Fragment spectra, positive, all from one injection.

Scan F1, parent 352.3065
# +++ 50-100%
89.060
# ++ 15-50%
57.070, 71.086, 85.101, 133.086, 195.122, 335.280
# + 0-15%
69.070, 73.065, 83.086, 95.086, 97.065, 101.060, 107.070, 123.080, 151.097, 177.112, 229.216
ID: Ion C18H42NO5+, likely [M+NH4]+ of C18H38O5; structure open. RT = 9.4 min.
Ranked candidates for C18H38O5 [M+NH4]+: 2-[2-[2-(2-decoxyethoxy)ethoxy]ethoxy]ethanol, CCCCCCCCCCOCCOCCOCCOCCO (37%); 2-[2-[2-[2-(8-methylnonoxy)ethoxy]ethoxy]ethoxy]ethanol, CC(C)CCCCCCCOCCOCCOCCOCCO (5%); not listed (58%)
Assigned peaks: 57.070: C4H9+; 71.086: C5H11+; 73.065: C4H9O+; 85.101: C6H13+; 97.065: C6H9O+; 107.070: C4H11O3+; 151.097: C6H15O4+; 195.122: C8H19O5+; 335.280: C18H39O5+ (NH3 lost)

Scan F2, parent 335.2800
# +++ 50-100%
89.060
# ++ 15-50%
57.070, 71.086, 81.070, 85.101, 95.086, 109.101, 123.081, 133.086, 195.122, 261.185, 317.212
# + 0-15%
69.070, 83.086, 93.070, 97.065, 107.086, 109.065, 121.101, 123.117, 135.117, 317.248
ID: Ion C18H39O5+, likely [M+H]+ of C18H38O5; structure open. Class: Organooxygen compounds. RT = 9.4 min.
Ranked candidates for C18H38O5 [M+H]+: 2-[2-[2-(2-decoxyethoxy)ethoxy]ethoxy]ethanol, CCCCCCCCCCOCCOCCOCCOCCO (41%); not listed (59%)
Assigned peaks: 57.070: C4H9+; 69.070: C5H9+; 71.086: C5H11+; 81.070: C6H9+; 83.086: C6H11+; 85.101: C6H13+; 93.070: C7H9+; 95.086: C7H11+; 97.065: C6H9O+; 107.086: C8H11+; 109.065: C7H9O+; 109.101: C8H13+; 123.117: C9H15+; 135.117: C10H15+; 195.122: C8H19O5+

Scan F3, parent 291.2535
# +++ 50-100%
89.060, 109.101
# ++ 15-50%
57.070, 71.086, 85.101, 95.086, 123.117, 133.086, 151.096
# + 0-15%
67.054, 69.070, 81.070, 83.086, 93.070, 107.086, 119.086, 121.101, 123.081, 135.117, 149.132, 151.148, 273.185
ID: Ion C16H35O4+, likely [M+H]+ of C16H34O4; structure open. Class: Organooxygen compounds. RT = 9.4 min.
Ranked candidates for C16H34O4 [M+H]+: 2-[2-(2-decoxyethoxy)ethoxy]ethanol, CCCCCCCCCCOCCOCCOCCO (26%); 2-[2-(2-decan-2-yloxyethoxy)ethoxy]ethanol, CCCCCCCCC(C)OCCOCCOCCO (4%); not listed (70%)
Assigned peaks: 57.070: C4H9+; 67.054: C5H7+; 69.070: C5H9+; 71.086: C5H11+; 81.070: C6H9+; 83.086: C6H11+; 85.101: C6H13+; 93.070: C7H9+; 95.086: C7H11+; 107.086: C8H11+; 109.101: C8H13+; 119.086: C9H11+; 123.117: C9H15+; 135.117: C10H15+; 149.132: C11H17+; 151.096: C6H15O4+; 151.148: C11H19+

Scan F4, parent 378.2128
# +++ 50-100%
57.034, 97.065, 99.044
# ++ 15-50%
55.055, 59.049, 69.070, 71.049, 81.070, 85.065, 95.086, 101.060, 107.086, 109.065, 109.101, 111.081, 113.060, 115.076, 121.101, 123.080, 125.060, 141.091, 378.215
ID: Best ion formula, uncertain: C17H32NO8+. RT = 9.4 min.
Assigned peaks: 55.055: C4H7+; 57.034: C3H5O+; 59.049: C3H7O+; 69.070: C5H9+; 71.049: C4H7O+; 81.070: C6H9+; 85.065: C5H9O+; 95.086: C7H11+; 97.065: C6H9O+; 99.044: C5H7O2+; 101.060: C5H9O2+; 107.086: C8H11+; 109.065: C7H9O+; 109.101: C8H13+; 111.081: C7H11O+; 113.060: C6H9O2+; 115.076: C6H11O2+; 125.060: C7H9O2+; 141.091: C8H13O2+; 378.215: C17H32NO8+ (precursor)

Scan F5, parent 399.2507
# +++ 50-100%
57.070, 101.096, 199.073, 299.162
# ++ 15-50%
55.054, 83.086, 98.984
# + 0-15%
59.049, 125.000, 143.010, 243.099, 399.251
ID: Best structure, with high confidence: Tri(butoxyethyl)phosphate, CCCCOCCOP(=O)(OCCOCCCC)OCCOCCCC (C18H39O7P, [M+H]+). RT = 9.5 min.
Ranked candidates for C18H39O7P [M+H]+: Tri(butoxyethyl)phosphate, CCCCOCCOP(=O)(OCCOCCCC)OCCOCCCC (97%); not listed (3%)
Assigned peaks: 55.054: C4H7+; 57.070: C4H9+ (piece *CCCC); 59.049: C3H7O+; 83.086: C6H11+; 98.984: H4O4P+; 101.096: C6H13O+ (piece *CCOCCCC); 125.000: C2H6O4P+; 143.010: C2H8O5P+; 199.073: C6H16O5P+; 299.162: C12H28O6P+ (piece *OP(=O)(OCCOCCCC)OCCOCCCC); 399.251: C18H40O7P+ (precursor)

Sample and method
Source given for the study: environmental samples
Instrument: Q Exactive
Study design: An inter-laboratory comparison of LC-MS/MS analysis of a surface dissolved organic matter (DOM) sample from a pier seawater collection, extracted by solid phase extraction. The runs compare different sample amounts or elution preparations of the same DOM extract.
Extract: solid phase extraction (PPL)
Setting: pier surface seawater
Method: positive mode, MS2 DDA, Q Exactive
Material: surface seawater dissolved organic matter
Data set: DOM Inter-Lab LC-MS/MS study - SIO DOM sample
Keywords: DOM, LC-MS/MS, Inter-Lab comparison
Repository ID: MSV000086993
